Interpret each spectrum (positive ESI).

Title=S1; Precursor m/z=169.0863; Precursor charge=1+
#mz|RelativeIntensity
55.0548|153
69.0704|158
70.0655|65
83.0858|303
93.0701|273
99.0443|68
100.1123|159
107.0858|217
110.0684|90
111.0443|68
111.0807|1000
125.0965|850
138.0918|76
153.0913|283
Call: Composition C9H13O3+; not identified further. Retention 2.6 min.
Peaks: 55.0548: C4H7+ loss of C5H6O3; 69.0704: C5H9+ loss of C4H4O3; 83.0858: C6H11+ loss of C3H2O3; 93.0701: C7H9+ loss of C2H4O3; 99.0443: C5H7O2+ loss of C4H6O; 107.0858: C8H11+ loss of CH2O3; 111.0443: C6H7O2+ loss of C3H6O; 111.0807: C7H11O+ loss of C2H2O2; 125.0965: C8H13O+ loss of CO2

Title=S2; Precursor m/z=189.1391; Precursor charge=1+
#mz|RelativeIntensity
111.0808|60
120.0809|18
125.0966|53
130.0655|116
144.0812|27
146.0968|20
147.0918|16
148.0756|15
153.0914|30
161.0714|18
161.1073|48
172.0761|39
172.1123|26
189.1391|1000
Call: Composition C12H17N2+; not identified further. Retention 2.8 min.
Peaks: 120.0809: C8H10N+ loss of C4H7N; 130.0655: C9H8N+ loss of C3H9N; 144.0812: C10H10N+ loss of C2H7N; 146.0968: C10H12N+ loss of C2H5N; 147.0918: C9H11N2+ loss of C3H6; 161.1073: C10H13N2+ loss of C2H4; 172.1123: C12H14N+ loss of NH3; 189.1391: precursor

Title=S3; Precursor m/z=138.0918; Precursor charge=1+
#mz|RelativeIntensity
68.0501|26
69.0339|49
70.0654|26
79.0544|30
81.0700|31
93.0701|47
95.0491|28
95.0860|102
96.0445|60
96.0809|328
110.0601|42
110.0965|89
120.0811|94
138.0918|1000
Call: Composition C8H12NO+; not identified further. Retention 2.6 min.
Peaks: 68.0501: C4H6N+ loss of C4H6O; 69.0339: C4H5O+ loss of C4H7N; 70.0654: C4H8N+ loss of C4H4O; 79.0544: C6H7+ loss of C2H5NO; 81.0700: C6H9+ loss of C2H3NO; 93.0701: C7H9+ loss of CH3NO; 95.0491: C6H7O+ loss of C2H5N; 95.0860: C7H11+ loss of HNCO; 96.0445: C5H6NO+ loss of C3H6; 96.0809: C6H10N+ loss of C2H2O; 110.0601: C6H8NO+ loss of C2H4; 110.0965: C7H12N+ loss of CO; 120.0811: C8H10N+ loss of H2O; 138.0918: precursor

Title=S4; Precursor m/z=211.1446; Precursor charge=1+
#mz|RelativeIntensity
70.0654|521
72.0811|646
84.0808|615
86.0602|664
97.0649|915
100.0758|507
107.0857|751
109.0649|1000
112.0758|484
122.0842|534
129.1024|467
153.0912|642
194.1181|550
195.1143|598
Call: Best ion formula, uncertain: C11H19N2O2+. Retention 2.7 min.
Peaks: 70.0654: C4H8N+ loss of C7H11NO2; 72.0811: C4H10N+ loss of C7H9NO2; 84.0808: C5H10N+ loss of C6H9NO2; 86.0602: C4H8NO+ loss of C7H11NO; 97.0649: C6H9O+ loss of C5H10N2O; 100.0758: C5H10NO+ loss of C6H9NO; 107.0857: C8H11+ loss of C3H8N2O2; 109.0649: C7H9O+ loss of C4H10N2O; 112.0758: C6H10NO+ loss of C5H9NO; 122.0842: C7H10N2+•; 129.1024: C6H13N2O+ loss of C5H6O; 153.0912: C9H13O2+ loss of C2H6N2; 194.1181: C11H16NO2+ loss of NH3

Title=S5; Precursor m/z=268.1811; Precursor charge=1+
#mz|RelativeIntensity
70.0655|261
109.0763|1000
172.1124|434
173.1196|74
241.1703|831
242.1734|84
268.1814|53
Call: Composition C17H22N3+; not identified further. Retention 2.7 min.
Peaks: 70.0655: C4H8N+ loss of C13H14N2; 109.0763: C6H9N2+ loss of C11H13N; 172.1124: C12H14N+ loss of C5H8N2; 241.1703: C16H21N2+ loss of HCN; 268.1814: precursor

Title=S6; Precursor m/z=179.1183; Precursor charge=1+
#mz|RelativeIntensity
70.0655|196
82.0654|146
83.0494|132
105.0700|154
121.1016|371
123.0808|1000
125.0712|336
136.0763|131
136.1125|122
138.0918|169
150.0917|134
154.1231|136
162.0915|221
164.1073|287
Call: Composition C10H15N2O+; not identified further. Retention 2.7 min.
Peaks: 70.0655: C4H8N+ loss of C6H7NO; 82.0654: C5H8N+ loss of C5H7NO; 83.0494: C5H7O+ loss of C5H8N2; 105.0700: C8H9+ loss of C2H6N2O; 121.1016: C9H13+ loss of CH2N2O; 123.0808: C8H11O+ loss of C2H4N2; 125.0712: C6H9N2O+ loss of C4H6; 136.0763: C8H10NO+ loss of C2H5N; 136.1125: C9H14N+ loss of HNCO; 138.0918: C8H12NO+ loss of C2H3N; 150.0917: C9H12NO+ loss of CH3N; 162.0915: C10H12NO+ loss of NH3

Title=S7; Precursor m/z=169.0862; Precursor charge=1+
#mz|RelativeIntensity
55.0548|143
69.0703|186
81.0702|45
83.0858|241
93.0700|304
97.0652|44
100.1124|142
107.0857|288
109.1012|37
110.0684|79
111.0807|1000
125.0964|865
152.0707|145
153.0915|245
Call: Composition C9H13O3+; not identified further. Retention 2.7 min.
Peaks: 55.0548: C4H7+ loss of C5H6O3; 69.0703: C5H9+ loss of C4H4O3; 81.0702: C6H9+ loss of C3H4O3; 83.0858: C6H11+ loss of C3H2O3; 93.0700: C7H9+ loss of C2H4O3; 97.0652: C6H9O+ loss of C3H4O2; 107.0857: C8H11+ loss of CH2O3; 111.0807: C7H11O+ loss of C2H2O2; 125.0964: C8H13O+ loss of CO2

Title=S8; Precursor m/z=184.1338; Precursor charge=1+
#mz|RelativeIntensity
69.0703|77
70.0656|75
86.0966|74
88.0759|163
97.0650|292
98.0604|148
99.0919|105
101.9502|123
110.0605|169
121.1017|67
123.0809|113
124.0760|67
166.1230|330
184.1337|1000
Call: Composition C10H18NO2+; not identified further. Retention 2.7 min.
Peaks: 69.0703: C5H9+ loss of C5H9NO2; 70.0656: C4H8N+ loss of C6H10O2; 86.0966: C5H12N+ loss of C5H6O2; 88.0759: C4H10NO+ loss of C6H8O; 97.0650: C6H9O+ loss of C4H9NO; 98.0604: C5H8NO+ loss of C5H10O; 110.0605: C6H8NO+ loss of C4H10O; 121.1017: C9H13+ loss of CH5NO2; 123.0809: C8H11O+ loss of C2H7NO; 124.0760: C7H10NO+ loss of C3H8O; 166.1230: C10H16NO+ loss of H2O; 184.1337: precursor

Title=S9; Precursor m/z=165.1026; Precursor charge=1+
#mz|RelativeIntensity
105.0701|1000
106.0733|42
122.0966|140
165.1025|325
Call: Composition C9H13N2O+; not identified further. Retention 2.6 min.
Peaks: 105.0701: C8H9+ loss of CH4N2O; 122.0966: C8H12N+ loss of HNCO; 165.1025: precursor

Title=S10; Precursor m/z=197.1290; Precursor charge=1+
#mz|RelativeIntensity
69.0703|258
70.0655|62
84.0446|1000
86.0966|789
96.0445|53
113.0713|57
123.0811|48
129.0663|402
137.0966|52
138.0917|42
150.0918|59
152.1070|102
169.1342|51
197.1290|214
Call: Composition C10H17N2O2+; not identified further. Likely class: Carboxylic acids and derivatives. Retention 2.7 min.
Peaks: 69.0703: C5H9+ loss of C5H8N2O2; 70.0655: C4H8N+ loss of C6H9NO2; 84.0446: C4H6NO+ loss of C6H11NO; 86.0966: C5H12N+ loss of C5H5NO2; 96.0445: C5H6NO+ loss of C5H11NO; 113.0713: C5H9N2O+ loss of C5H8O; 123.0811: C8H11O+ loss of C2H6N2O; 129.0663: C5H9N2O2+ loss of C5H8; 137.0966: C9H13O+ loss of CH4N2O; 138.0917: C8H12NO+ loss of C2H5NO; 150.0918: C9H12NO+ loss of CH5NO; 152.1070: C9H14NO+ loss of CH3NO; 169.1342: C9H17N2O+ loss of CO; 197.1290: precursor

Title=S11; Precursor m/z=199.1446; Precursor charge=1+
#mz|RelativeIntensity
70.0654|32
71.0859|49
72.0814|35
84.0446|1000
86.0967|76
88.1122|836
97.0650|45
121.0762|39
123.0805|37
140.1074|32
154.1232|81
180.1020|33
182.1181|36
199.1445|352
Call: Composition C10H19N2O2+; not identified further. Likely class: Carboxylic acids and derivatives. Retention 2.6 min.
Peaks: 71.0859: C5H11+ loss of C5H8N2O2; 84.0446: C4H6NO+ loss of C6H13NO; 86.0967: C5H12N+ loss of C5H7NO2; 88.1122: C5H14N+ loss of C5H5NO2; 97.0650: C6H9O+ loss of C4H10N2O; 154.1232: C9H16NO+ loss of CH3NO; 199.1445: precursor

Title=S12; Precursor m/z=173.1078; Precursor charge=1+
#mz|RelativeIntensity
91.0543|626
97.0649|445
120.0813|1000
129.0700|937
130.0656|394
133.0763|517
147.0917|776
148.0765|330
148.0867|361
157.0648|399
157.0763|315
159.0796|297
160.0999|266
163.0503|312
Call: Composition C11H13N2+; not identified further. Retention 2.6 min.
Peaks: 91.0543: C7H7+ loss of C4H6N2; 120.0813: C8H10N+ loss of C3H3N; 129.0700: C10H9+ loss of CH4N2; 130.0656: C9H8N+ loss of C2H5N; 133.0763: C8H9N2+ loss of C3H4; 147.0917: C9H11N2+ loss of C2H2; 157.0763: C10H9N2+ loss of CH4; 160.0999: C10H12N2+•

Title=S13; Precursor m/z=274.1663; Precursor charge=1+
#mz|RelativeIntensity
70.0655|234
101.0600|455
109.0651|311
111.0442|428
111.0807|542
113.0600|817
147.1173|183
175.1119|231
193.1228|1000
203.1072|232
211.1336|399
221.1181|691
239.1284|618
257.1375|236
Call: Composition C13H24NO5+; not identified further. Retention 2.8 min.
Peaks: 101.0600: C5H9O2+ loss of C8H15NO3; 109.0651: C7H9O+ loss of C6H15NO4; 111.0442: C6H7O2+ loss of C7H17NO3; 111.0807: C7H11O+ loss of C6H13NO4; 113.0600: C6H9O2+ loss of C7H15NO3; 147.1173: C11H15+ loss of C2H9NO5; 175.1119: C12H15O+ loss of CH9NO4; 193.1228: C12H17O2+ loss of CH7NO3; 203.1072: C13H15O2+ loss of H9NO3; 211.1336: C12H19O3+ loss of CH5NO2; 221.1181: C13H17O3+ loss of 2 H2O + NH3; 239.1284: C13H19O4+ loss of H2O + NH3

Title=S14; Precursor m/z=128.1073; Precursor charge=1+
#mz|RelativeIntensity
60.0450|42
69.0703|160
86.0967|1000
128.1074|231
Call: Composition C7H14NO+; not identified further. Retention 2.8 min.
Peaks: 60.0450: C2H6NO+ loss of C5H8; 69.0703: C5H9+ loss of C2H5NO; 86.0967: C5H12N+ loss of C2H2O; 128.1074: precursor
Chance of each structure for C7H13NO [M+H]+: 0.30 N-pent-4-enylacetamide, C=CCCCNC(C)=O; 0.03 N-[(E)-pent-2-en-2-yl]acetamide, CCC=C(C)NC(C)=O; 0.67 other

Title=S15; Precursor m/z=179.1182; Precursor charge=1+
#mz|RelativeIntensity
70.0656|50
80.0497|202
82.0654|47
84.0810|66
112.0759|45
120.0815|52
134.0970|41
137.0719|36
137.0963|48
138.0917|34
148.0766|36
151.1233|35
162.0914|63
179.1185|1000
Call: Composition C10H15N2O+; not identified further. Retention 2.7 min.
Peaks: 70.0656: C4H8N+ loss of C6H7NO; 80.0497: C5H6N+ loss of C5H9NO; 82.0654: C5H8N+ loss of C5H7NO; 84.0810: C5H10N+ loss of C5H5NO; 112.0759: C6H10NO+ loss of C4H5N; 120.0815: C8H10N+ loss of C2H5NO; 134.0970: C9H12N+ loss of CH3NO; 137.0719: C7H9N2O+ loss of C3H6; 137.0963: C9H13O+ loss of CH2N2; 138.0917: C8H12NO+ loss of C2H3N; 148.0766: C9H10NO+ loss of CH5N; 151.1233: C9H15N2+ loss of CO; 162.0914: C10H12NO+ loss of NH3; 179.1185: precursor

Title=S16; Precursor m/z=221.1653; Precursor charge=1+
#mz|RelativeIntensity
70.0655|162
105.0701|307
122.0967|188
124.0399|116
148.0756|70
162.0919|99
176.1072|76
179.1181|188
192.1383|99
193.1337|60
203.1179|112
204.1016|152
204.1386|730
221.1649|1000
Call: Likely formula C13H20N2O ([M+H]+, ion C13H21N2O+). Retention 2.6 min.
Peaks: 70.0655: C4H8N+ loss of C9H13NO; 105.0701: C8H9+ loss of C5H12N2O; 122.0967: C8H12N+ loss of C5H9NO; 148.0756: C9H10NO+ loss of C4H11N; 162.0919: C10H12NO+ loss of C3H9N; 176.1072: C11H14NO+ loss of C2H7N; 179.1181: C10H15N2O+ loss of C3H6; 192.1383: C12H18NO+ loss of CH3N; 193.1337: C11H17N2O+ loss of C2H4; 204.1386: C13H18NO+ loss of NH3; 221.1649: precursor

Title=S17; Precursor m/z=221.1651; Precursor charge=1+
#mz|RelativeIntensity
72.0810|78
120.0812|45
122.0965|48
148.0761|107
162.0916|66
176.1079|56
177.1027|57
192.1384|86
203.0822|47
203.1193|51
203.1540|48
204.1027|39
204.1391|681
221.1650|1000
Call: Likely formula C13H20N2O ([M+H]+, ion C13H21N2O+). Retention 2.7 min.
Peaks: 72.0810: C4H10N+ loss of C9H11NO; 120.0812: C8H10N+ loss of C5H11NO; 122.0965: C8H12N+ loss of C5H9NO; 148.0761: C9H10NO+ loss of C4H11N; 162.0916: C10H12NO+ loss of C3H9N; 176.1079: C11H14NO+ loss of C2H7N; 177.1027: C10H13N2O+ loss of C3H8; 192.1384: C12H18NO+ loss of CH3N; 203.1540: C13H19N2+ loss of H2O; 204.1391: C13H18NO+ loss of NH3; 221.1650: precursor

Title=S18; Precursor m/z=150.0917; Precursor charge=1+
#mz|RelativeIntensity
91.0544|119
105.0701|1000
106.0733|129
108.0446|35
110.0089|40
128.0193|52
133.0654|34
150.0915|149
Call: Composition C9H12NO+; not identified further. Likely class: Benzene and substituted derivatives. Retention 2.6 min.
Peaks: 91.0544: C7H7+ loss of C2H5NO; 105.0701: C8H9+ loss of CH3NO; 150.0915: precursor

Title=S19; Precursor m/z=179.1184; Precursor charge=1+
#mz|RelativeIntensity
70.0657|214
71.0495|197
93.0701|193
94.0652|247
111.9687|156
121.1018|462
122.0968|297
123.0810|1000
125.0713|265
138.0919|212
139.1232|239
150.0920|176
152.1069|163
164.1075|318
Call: Composition C10H15N2O+; not identified further. Retention 2.8 min.
Peaks: 70.0657: C4H8N+ loss of C6H7NO; 71.0495: C4H7O+ loss of C6H8N2; 93.0701: C7H9+ loss of C3H6N2O; 94.0652: C6H8N+ loss of C4H7NO; 121.1018: C9H13+ loss of CH2N2O; 122.0968: C8H12N+ loss of C2H3NO; 123.0810: C8H11O+ loss of C2H4N2; 125.0713: C6H9N2O+ loss of C4H6; 138.0919: C8H12NO+ loss of C2H3N; 150.0920: C9H12NO+ loss of CH3N; 152.1069: C9H14NO+ loss of HCN

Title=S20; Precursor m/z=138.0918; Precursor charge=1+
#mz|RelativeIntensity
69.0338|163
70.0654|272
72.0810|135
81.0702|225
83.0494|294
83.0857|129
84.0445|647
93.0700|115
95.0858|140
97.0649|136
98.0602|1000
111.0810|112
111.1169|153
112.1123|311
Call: Composition C8H12NO+; not identified further. Retention 2.6 min.
Peaks: 69.0338: C4H5O+ loss of C4H7N; 70.0654: C4H8N+ loss of C4H4O; 72.0810: C4H10N+ loss of C4H2O; 81.0702: C6H9+ loss of C2H3NO; 83.0494: C5H7O+ loss of C3H5N; 83.0857: C6H11+ loss of C2HNO; 84.0445: C4H6NO+ loss of C4H6; 93.0700: C7H9+ loss of CH3NO; 95.0858: C7H11+ loss of HNCO; 97.0649: C6H9O+ loss of C2H3N; 98.0602: C5H8NO+ loss of C3H4; 111.0810: C7H11O+ loss of HCN

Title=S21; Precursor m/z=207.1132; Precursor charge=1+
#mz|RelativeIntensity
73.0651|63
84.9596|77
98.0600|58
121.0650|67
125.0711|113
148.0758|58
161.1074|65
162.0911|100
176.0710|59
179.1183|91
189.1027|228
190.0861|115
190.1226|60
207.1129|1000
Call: Likely formula C11H14N2O2 ([M+H]+, ion C11H15N2O2+). Retention 2.8 min.
Peaks: 73.0651: C4H9O+ loss of C7H6N2O; 98.0600: C5H8NO+ loss of C6H7NO; 121.0650: C8H9O+ loss of C3H6N2O; 125.0711: C6H9N2O+ loss of C5H6O; 148.0758: C9H10NO+ loss of C2H5NO; 161.1074: C10H13N2+ loss of CH2O2; 162.0911: C10H12NO+ loss of CH3NO; 176.0710: C10H10NO2+ loss of CH5N; 179.1183: C10H15N2O+ loss of CO; 189.1027: C11H13N2O+ loss of H2O; 190.0861: C11H12NO2+ loss of NH3; 207.1129: precursor

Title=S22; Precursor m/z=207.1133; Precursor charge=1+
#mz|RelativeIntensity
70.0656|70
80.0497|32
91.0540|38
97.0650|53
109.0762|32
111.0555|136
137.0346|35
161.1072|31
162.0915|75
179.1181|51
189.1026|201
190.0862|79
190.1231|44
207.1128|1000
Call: Composition C11H15N2O2+; not identified further. Retention 2.7 min.
Peaks: 70.0656: C4H8N+ loss of C7H7NO2; 80.0497: C5H6N+ loss of C6H9NO2; 91.0540: C7H7+ loss of C4H8N2O2; 97.0650: C6H9O+ loss of C5H6N2O; 109.0762: C6H9N2+ loss of C5H6O2; 111.0555: C5H7N2O+ loss of C6H8O; 137.0346: C6H5N2O2+ loss of C5H10; 161.1072: C10H13N2+ loss of CH2O2; 162.0915: C10H12NO+ loss of CH3NO; 179.1181: C10H15N2O+ loss of CO; 189.1026: C11H13N2O+ loss of H2O; 190.0862: C11H12NO2+ loss of NH3; 207.1128: precursor

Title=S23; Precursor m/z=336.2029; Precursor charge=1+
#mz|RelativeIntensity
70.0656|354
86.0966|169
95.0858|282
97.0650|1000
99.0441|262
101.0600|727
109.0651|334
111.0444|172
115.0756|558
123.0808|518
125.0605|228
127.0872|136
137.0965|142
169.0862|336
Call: Composition C15H30NO7+; not identified further. Retention 2.7 min.
Peaks: 95.0858: C7H11+; 97.0650: C6H9O+; 99.0441: C5H7O2+; 101.0600: C5H9O2+; 109.0651: C7H9O+; 111.0444: C6H7O2+; 115.0756: C6H11O2+; 123.0808: C8H11O+; 125.0605: C7H9O2+; 137.0965: C9H13O+ loss of C6H17NO6; 169.0862: C9H13O3+ loss of C6H17NO4

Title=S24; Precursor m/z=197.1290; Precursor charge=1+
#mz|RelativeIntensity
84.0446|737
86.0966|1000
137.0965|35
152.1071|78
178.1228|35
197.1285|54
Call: Composition C10H17N2O2+; not identified further. Retention 2.8 min.
Peaks: 84.0446: C4H6NO+ loss of C6H11NO; 86.0966: C5H12N+ loss of C5H5NO2; 152.1071: C9H14NO+ loss of CH3NO; 197.1285: precursor
Chance of each structure: 0.06 N-(2-hydroxy-3-methylbutyl)-5-oxopyrrolidine-2-carboxamide, CC(C)C(O)CNC(=O)C1CCC(=O)N1 as [M+H-H2O]+; 0.06 Fasoracetam, O=C1CCC(C(=O)N2CCCCC2)N1 as [M+H]+; 0.03 N-(3-hydroxypentyl)-5-oxopyrrolidine-2-carboxamide, CCC(O)CCNC(=O)C1CCC(=O)N1 as [M+H-H2O]+; 0.85 other

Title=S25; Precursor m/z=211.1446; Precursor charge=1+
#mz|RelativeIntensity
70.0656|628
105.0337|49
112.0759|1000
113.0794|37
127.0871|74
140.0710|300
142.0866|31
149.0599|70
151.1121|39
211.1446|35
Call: Composition C11H19N2O2+; not identified further. Likely class: Carboxylic acids and derivatives. Retention 2.6 min.
Peaks: 70.0656: C4H8N+ loss of C7H11NO2; 105.0337: C7H5O+ loss of C4H14N2O; 112.0759: C6H10NO+ loss of C5H9NO; 127.0871: C6H11N2O+ loss of C5H8O; 140.0710: C7H10NO2+ loss of C4H9N; 211.1446: precursor

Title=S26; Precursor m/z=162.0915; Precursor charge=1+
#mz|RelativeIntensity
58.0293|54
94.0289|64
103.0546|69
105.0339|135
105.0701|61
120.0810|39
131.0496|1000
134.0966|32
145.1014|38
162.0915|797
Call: Composition C10H12NO+; not identified further. Retention 2.7 min.
Peaks: 58.0293: C2H4NO+ loss of C8H8; 94.0289: C5H4NO+ loss of C5H8; 103.0546: C8H7+ loss of C2H5NO; 105.0339: C7H5O+ loss of C3H7N; 105.0701: C8H9+ loss of C2H3NO; 131.0496: C9H7O+ loss of CH5N; 162.0915: precursor

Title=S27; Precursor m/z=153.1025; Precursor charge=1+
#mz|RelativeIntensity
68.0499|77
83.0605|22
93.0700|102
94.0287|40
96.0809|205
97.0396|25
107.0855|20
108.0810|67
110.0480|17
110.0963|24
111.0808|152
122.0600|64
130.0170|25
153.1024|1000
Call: Composition C8H13N2O+; not identified further. Retention 2.6 min.
Peaks: 68.0499: C4H6N+ loss of C4H7NO; 83.0605: C4H7N2+ loss of C4H6O; 93.0700: C7H9+ loss of CH4N2O; 94.0287: C5H4NO+ loss of C3H9N; 96.0809: C6H10N+ loss of C2H3NO; 97.0396: C4H5N2O+ loss of C4H8; 108.0810: C7H10N+ loss of CH3NO; 110.0963: C7H12N+ loss of HNCO; 111.0808: C7H11O+ loss of CH2N2; 122.0600: C7H8NO+ loss of CH5N; 153.1024: precursor

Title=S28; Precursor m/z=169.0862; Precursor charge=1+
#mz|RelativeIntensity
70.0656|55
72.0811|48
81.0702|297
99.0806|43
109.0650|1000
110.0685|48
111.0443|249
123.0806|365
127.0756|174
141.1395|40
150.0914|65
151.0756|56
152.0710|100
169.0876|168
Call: Composition C9H13O3+; not identified further. Retention 2.6 min.
Peaks: 81.0702: C6H9+ loss of C3H4O3; 99.0806: C6H11O+ loss of C3H2O2; 109.0650: C7H9O+ loss of C2H4O2; 111.0443: C6H7O2+ loss of C3H6O; 123.0806: C8H11O+ loss of CH2O2; 127.0756: C7H11O2+ loss of C2H2O; 151.0756: C9H11O2+ loss of H2O; 169.0876: precursor

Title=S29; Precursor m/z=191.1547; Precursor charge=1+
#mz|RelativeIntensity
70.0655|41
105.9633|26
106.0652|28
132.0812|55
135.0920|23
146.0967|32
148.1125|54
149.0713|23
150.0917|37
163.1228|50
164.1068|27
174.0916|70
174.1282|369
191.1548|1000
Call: Composition C12H19N2+; not identified further. Retention 2.8 min.
Peaks: 70.0655: C4H8N+ loss of C8H11N; 106.0652: C7H8N+ loss of C5H11N; 132.0812: C9H10N+ loss of C3H9N; 135.0920: C8H11N2+ loss of C4H8; 146.0967: C10H12N+ loss of C2H7N; 148.1125: C10H14N+ loss of C2H5N; 163.1228: C10H15N2+ loss of C2H4; 174.1282: C12H16N+ loss of NH3; 191.1548: precursor

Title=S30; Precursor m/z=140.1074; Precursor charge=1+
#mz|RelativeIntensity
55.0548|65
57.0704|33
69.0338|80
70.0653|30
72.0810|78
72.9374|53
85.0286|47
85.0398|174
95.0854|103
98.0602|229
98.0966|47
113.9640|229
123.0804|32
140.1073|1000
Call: Composition C8H14NO+; not identified further. Retention 2.6 min.
Peaks: 55.0548: C4H7+ loss of C4H7NO; 57.0704: C4H9+ loss of C4H5NO; 69.0338: C4H5O+ loss of C4H9N; 70.0653: C4H8N+ loss of C4H6O; 72.0810: C4H10N+ loss of C4H4O; 95.0854: C7H11+ loss of CH3NO; 98.0602: C5H8NO+ loss of C3H6; 98.0966: C6H12N+ loss of C2H2O; 123.0804: C8H11O+ loss of NH3; 140.1073: precursor

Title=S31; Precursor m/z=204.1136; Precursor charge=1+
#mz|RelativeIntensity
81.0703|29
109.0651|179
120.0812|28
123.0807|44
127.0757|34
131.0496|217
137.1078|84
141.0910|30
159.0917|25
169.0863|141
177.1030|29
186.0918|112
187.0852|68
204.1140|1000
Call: Composition C11H14N3O+; not identified further. Retention 2.6 min.
Peaks: 81.0703: C6H9+ loss of C5H5N3O; 109.0651: C7H9O+ loss of C4H5N3; 120.0812: C8H10N+ loss of C3H4N2O; 123.0807: C8H11O+ loss of C3H3N3; 131.0496: C9H7O+ loss of C2H7N3; 137.1078: C8H13N2+ loss of C3HNO; 159.0917: C10H11N2+ loss of CH3NO; 177.1030: C10H13N2O+ loss of HCN; 204.1140: precursor

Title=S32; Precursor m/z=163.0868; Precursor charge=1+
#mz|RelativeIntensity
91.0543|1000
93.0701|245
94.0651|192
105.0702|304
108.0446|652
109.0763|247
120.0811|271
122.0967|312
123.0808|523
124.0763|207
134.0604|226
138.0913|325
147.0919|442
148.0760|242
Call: Composition C9H11N2O+; not identified further. Retention 2.8 min.
Peaks: 91.0543: C7H7+ loss of C2H4N2O; 93.0701: C7H9+ loss of C2H2N2O; 94.0651: C6H8N+ loss of C3H3NO; 105.0702: C8H9+ loss of CH2N2O; 108.0446: C6H6NO+ loss of C3H5N; 109.0763: C6H9N2+ loss of C3H2O; 120.0811: C8H10N+ loss of HNCO; 123.0808: C8H11O+ loss of CN2; 124.0763: C7H10NO+ loss of C2HN; 134.0604: C8H8NO+ loss of CH3N

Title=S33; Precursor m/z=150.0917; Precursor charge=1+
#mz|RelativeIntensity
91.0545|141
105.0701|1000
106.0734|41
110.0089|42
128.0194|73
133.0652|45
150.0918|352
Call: Composition C9H12NO+; not identified further. Retention 2.6 min.
Peaks: 91.0545: C7H7+ loss of C2H5NO; 105.0701: C8H9+ loss of CH3NO; 133.0652: C9H9O+ loss of NH3; 150.0918: precursor

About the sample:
Organism or sample type: Homo sapiens
Acquired on: Q Exactive
Sample: method: C18 LC-MS/MS positive mode DDA, Q Exactive; treatment: hydrogen peroxide bleaching; material: tooth crown (enamel and dentin)
Dataset: phase 3 300 human teeth samples
